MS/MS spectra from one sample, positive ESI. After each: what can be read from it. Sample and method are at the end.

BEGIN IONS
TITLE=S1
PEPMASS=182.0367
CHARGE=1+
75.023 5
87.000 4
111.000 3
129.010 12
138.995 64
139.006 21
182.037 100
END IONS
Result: Fragment formulas: 138.995 C7H4ClO+, 129.010 C6H6ClO+, 111.000 C6H4Cl+, 87.000 C4H4Cl+. Ion formula C9H9ClNO+; adduct and structure open. Class: Benzene and substituted derivatives. Elutes at 43 s. Collision energy 57.

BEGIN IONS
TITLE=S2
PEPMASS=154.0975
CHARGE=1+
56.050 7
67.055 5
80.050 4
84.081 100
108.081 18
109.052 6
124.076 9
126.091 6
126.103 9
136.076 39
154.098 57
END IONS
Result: Peaks explained: 126.103 C6H12N3+, 84.081 C5H10N+. Ion formula C7H12N3O+; adduct and structure open. Elutes at 94 s. Collision energy 57.

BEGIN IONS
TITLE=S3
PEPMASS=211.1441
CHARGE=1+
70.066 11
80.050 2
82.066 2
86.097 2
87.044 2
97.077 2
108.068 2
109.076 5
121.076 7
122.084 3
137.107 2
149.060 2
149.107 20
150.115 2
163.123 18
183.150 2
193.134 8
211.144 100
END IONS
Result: Fragments: 193.134 C11H17N2O+, 163.123 C10H15N2+, 149.107 C9H13N2+, 70.066 C4H8N+. Ion formula C11H19N2O2+; adduct and structure open. Elutes at 121 s. Collision energy 57.

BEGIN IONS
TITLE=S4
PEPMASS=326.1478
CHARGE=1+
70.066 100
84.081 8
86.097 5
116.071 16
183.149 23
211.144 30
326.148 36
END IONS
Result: Likely formula C13H25N3O4 ([M+K]+, ion C13H25KN3O4+). Class: Polypeptides. This ion alone may not settle the call. Elutes at 146 s. Collision energy 57.

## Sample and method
Mass spectrometer: Thermo Q Exactive HF hybrid Orbitrap
Material: bacterial growth medium
Dose: 20 µM
Medium: Brain Heart Infusion
Run type: medium control
Treatment: Moclobemide
Dataset: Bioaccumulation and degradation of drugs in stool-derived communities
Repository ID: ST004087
